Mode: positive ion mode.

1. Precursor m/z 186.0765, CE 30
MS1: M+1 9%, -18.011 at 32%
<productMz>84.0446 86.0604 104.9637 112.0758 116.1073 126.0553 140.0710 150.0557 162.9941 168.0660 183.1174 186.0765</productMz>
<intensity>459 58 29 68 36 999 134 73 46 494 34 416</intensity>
<label>"C4H6NO+" "C4H8NO+" "" "C6H10NO+ (loss of C2H2O3)" "" "C6H8NO2+ (loss of C2H4O2)" "C7H10NO2+ (loss of CH2O2)" "C8H8NO2+ (loss of 2 H2O)" "" "C8H10NO3+ (loss of H2O)" "" "C8H12NO4+ precursor"</label>
Assignment: Composition C8H12NO4+; not identified further. (p = 0.99). Observed at 3.1 min.

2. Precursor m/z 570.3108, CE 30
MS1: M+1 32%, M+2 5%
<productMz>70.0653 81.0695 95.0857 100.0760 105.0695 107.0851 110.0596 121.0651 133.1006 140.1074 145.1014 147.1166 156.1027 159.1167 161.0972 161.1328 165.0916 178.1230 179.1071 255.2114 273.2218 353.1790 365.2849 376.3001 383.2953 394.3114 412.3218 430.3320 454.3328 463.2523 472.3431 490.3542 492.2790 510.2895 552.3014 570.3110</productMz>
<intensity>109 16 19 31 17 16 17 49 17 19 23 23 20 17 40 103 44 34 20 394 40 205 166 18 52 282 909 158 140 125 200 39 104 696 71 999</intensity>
<label>"C4H8N+" "" "" "" "" "" "" "C8H9O+" "" "" "" "" "" "" "C11H13O+" "C12H17+" "C10H13O2+" "" "" "C19H27+" "C19H29O+" "C19H29O4S+" "C26H37O+" "" "C26H39O2+" "C27H40NO+" "C27H42NO2+" "C27H44NO3+" "" "C26H39O5S+" "C29H46NO4+ (loss of H2O4S)" "C29H48NO5+ (loss of SO3)" "C27H42NO5S+ (loss of C2H6O3)" "C27H44NO6S+ (loss of C2H4O2)" "C29H46NO7S+ (loss of H2O)" "C29H48NO8S+ precursor"</label>
Assignment: Likely formula C29H47NO8S ([M+H]+, ion C29H48NO8S+). Likely class: Steroids and steroid derivatives. (p = 0.96). Observed at 3.1 min.

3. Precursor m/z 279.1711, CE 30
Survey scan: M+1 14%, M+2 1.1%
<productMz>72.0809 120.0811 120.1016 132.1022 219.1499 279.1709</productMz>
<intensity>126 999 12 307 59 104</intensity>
<label>"C4H10N+" "C8H10N+" "" "C6H14NO2+" "C13H19N2O+ (loss of C2H4O2)" "C15H23N2O3+ precursor"</label>
Assignment: Likely formula C15H22N2O3 ([M+H]+, ion C15H23N2O3+). Likely class: Carboxylic acids and derivatives. (p = 0.99). Observed at 3.1 min.
Possible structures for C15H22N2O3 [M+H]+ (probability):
  COC(=O)C(NC(=O)C(N)Cc1ccccc1)C(C)C (in silico): 0.14
  something else: 0.86

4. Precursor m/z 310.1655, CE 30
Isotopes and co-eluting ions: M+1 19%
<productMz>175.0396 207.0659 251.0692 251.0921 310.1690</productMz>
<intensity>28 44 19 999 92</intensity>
<label>"" "C11H11O4+ (*C(=O)C=Cc1cc(OC)c(O)c(OC)c1)" "" "C13H15O5+ (*CCOC(=O)C=Cc1cc(OC)c(O)c(OC)c1)" "C16H24NO5+ precursor"</label>
Assignment: [M]+ of C16H24NO5: Sinapine, COc1cc(C=CC(=O)OCC[N+](C)(C)C)cc(OC)c1O. Likely class: Cinnamic acids and derivatives. (p = 0.94). Observed at 3.1 min.
Possible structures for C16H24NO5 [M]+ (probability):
  Sinapine, COc1cc(C=CC(=O)OCC[N+](C)(C)C)cc(OC)c1O: 0.94
  something else: 0.06

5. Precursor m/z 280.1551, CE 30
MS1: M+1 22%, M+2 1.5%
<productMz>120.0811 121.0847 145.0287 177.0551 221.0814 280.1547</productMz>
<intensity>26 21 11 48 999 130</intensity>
<label>"" "" "" "C10H9O3+" "C12H13O4+ (loss of C3H9N)" "C15H22NO4+ precursor"</label>
Assignment: Likely formula C15H22NO4 ([M]+, ion C15H22NO4+). Likely class: Cinnamic acids and derivatives. (p = 0.98). Observed at 3.2 min.
Possible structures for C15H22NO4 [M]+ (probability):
  Feruloylcholine, COc1cc(C=CC(=O)OCC[N+](C)(C)C)ccc1O: 0.46
  something else: 0.54

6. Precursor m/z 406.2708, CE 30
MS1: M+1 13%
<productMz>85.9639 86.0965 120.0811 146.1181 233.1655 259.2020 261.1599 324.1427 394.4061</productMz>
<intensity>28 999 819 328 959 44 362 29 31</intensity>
<label>"" "C5H12N+" "C8H10N+" "C7H16NO2+" "C14H21N2O+" "C13H27N2O3+" "C15H21N2O2+" "" ""</label>
Assignment: Likely formula C22H35N3O4 ([M+H]+, ion C22H36N3O4+). Likely class: Polypeptides. (p = 0.99). Observed at 3.2 min.

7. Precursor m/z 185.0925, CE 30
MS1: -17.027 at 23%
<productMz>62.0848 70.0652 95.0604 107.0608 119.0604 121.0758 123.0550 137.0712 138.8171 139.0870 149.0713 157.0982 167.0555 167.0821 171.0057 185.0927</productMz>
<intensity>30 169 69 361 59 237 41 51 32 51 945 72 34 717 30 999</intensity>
<label>"" "C4H8N+" "C5H7N2+ (loss of C3H6O3)" "C6H7N2+ (loss of C2H6O3)" "C7H7N2+ (loss of CH6O3)" "C7H9N2+ (loss of CH2O2 + H2O)" "C6H7N2O+ (loss of C2H6O2)" "C7H9N2O+ (loss of CH4O2)" "" "C7H11N2O+ (loss of CH2O2)" "C8H9N2O+ (loss of 2 H2O)" "C7H13N2O2+ (loss of CO)" "" "C8H11N2O2+ (loss of H2O)" "" "C8H13N2O3+ precursor"</label>
Assignment: Likely formula C8H12N2O3 ([M+H]+, ion C8H13N2O3+). Likely class: Diazines. (p = 0.96). Observed at 3.2 min.
Possible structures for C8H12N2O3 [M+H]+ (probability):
  4-pyrazin-2-ylbutane-1,2,3-triol, OCC(O)C(O)Cc1cnccn1: 0.19
  3-[3-(hydroxymethyl)pyrazin-2-yl]propane-1,2-diol, OCc1nccnc1CC(O)CO: 0.18
  something else: 0.63

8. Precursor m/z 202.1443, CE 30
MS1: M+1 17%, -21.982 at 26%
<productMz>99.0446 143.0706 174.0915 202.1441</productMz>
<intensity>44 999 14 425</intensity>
<label>"C5H7O2+" "C7H11O3+ (loss of C3H9N)" "" "C10H20NO3+ precursor"</label>
Assignment: Composition C10H20NO3+; not identified further. (p = 0.91). Observed at 3.2 min.
Possible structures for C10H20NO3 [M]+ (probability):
  trimethyl-[2-(4-oxopentanoyloxy)ethyl]azanium, CC(=O)CCC(=O)OCC[N+](C)(C)C: 0.35
  something else: 0.65

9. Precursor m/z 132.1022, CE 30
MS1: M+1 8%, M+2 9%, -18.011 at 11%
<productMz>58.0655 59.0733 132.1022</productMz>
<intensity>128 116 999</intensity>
<label>"C3H8N+ (loss of C3H6O2)" "" "C6H14NO2+ precursor"</label>
Assignment: Composition C6H14NO2+; not identified further. Likely class: Carboxylic acids and derivatives. (p = 1.00). Observed at 3.2 min.

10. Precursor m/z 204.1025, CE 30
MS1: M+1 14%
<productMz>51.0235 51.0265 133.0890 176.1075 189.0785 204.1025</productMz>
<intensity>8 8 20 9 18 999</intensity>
<label>"C4H3+" "" "C9H11N+•" "C11H14NO+ (loss of CO)" "C11H11NO2+•" "C12H14NO2+ precursor"</label>
Assignment: Composition C12H14NO2+; not identified further. (p = 1.00). Observed at 3.3 min.
Possible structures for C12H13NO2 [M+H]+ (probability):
  7-(Dimethylamino)-4-methylcoumarin, Cc1cc(=O)oc2cc(N(C)C)ccc12: 0.38
  something else: 0.62

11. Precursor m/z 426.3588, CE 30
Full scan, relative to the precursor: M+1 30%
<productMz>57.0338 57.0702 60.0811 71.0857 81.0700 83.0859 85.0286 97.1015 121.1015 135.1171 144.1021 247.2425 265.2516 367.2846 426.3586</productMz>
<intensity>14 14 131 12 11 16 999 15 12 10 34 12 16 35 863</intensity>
<label>"" "" "C3H10N+" "" "" "" "C4H5O2+" "" "" "" "" "" "" "" "C25H48NO4+ precursor"</label>
Assignment: Composition C25H48NO4+; not identified further. Likely class: Fatty Acyls. (p = 1.00). Observed at 3.3 min.

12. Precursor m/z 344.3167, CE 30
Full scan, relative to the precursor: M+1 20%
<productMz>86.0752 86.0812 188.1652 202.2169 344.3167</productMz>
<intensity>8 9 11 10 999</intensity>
<label>"" "" "C10H22NO2+" "C12H28NO+" "C20H42NO3+ precursor"</label>
Assignment: Composition C20H42NO3+; not identified further. (p = 1.00). Observed at 3.3 min.

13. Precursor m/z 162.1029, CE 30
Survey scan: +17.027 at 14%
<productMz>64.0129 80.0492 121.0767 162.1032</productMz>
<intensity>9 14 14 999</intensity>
<label>"" "C5H6N+ (loss of C4H6N2)" "C7H9N2+ (loss of C2H3N)" "C9H12N3+ precursor"</label>
Assignment: Composition C9H12N3+; not identified further. (p = 0.97). Observed at 3.3 min.

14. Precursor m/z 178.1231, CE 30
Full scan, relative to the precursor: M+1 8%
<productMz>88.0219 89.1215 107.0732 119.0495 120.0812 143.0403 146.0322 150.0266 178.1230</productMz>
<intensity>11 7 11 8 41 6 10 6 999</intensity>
<label>"" "" "C7H9N+•" "C8H7O+ (loss of C3H9N)" "C8H10N+ (loss of C3H6O)" "" "" "" "C11H16NO+ precursor"</label>
Assignment: Composition C11H16NO+; not identified further. (p = 0.96). Observed at 3.4 min.
Possible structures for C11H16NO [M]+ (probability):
  trimethyl(phenacyl)azanium, C[N+](C)(C)CC(=O)c1ccccc1: 0.11
  something else: 0.89

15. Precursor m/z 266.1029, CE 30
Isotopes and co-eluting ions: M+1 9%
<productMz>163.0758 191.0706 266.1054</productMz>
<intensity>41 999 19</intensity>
<label>"C10H11O2+" "C11H11O3+ (loss of C2H5NO2)" "C13H16NO5+ precursor"</label>
Assignment: Composition C13H16NO5+; not identified further. (p = 0.99). Observed at 3.4 min.

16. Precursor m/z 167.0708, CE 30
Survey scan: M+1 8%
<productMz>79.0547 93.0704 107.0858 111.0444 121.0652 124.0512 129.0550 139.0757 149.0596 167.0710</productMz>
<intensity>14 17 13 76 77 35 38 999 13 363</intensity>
<label>"" "" "" "C6H7O2+ (loss of C3H4O)" "C8H9O+ (loss of CH2O2)" "" "" "C8H11O2+ (loss of CO)" "" "C9H11O3+ precursor"</label>
Assignment: Composition C9H11O3+; not identified further. (p = 1.00). Observed at 3.4 min.

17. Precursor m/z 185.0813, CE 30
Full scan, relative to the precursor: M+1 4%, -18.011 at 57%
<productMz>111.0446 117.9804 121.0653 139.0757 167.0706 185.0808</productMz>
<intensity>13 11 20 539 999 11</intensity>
<label>"" "" "" "C8H11O2+ (loss of CH2O2)" "C9H11O3+ (loss of H2O)" "C9H13O4+ precursor"</label>
Assignment: Likely formula C9H12O4 ([M+H]+, ion C9H13O4+). (p = 0.78). Observed at 3.4 min.

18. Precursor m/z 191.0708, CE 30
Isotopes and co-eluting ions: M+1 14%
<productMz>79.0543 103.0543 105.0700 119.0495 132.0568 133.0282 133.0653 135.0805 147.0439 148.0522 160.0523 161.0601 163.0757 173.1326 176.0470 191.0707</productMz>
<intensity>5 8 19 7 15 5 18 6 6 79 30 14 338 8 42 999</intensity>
<label>"" "" "C8H9+ (loss of C3H2O3)" "" "" "" "C9H9O+ (loss of C2H2O2)" "" "" "C9H8O2+•" "" "C10H9O2+ (loss of CH2O)" "C10H11O2+ (loss of CO)" "" "C10H8O3+•" "C11H11O3+ precursor"</label>
Assignment: Composition C11H11O3+; not identified further. Likely class: Cinnamic acids and derivatives. (p = 1.00). Observed at 3.4 min.

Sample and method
Organism or sample type: Homo sapiens
Acquired on: Thermo Q Exactive Plus Orbitrap
Method: HILIC, positive mode
Time: time point 11
Material: jejunum lumen supernatant
This injection: factor: Time point 11
Data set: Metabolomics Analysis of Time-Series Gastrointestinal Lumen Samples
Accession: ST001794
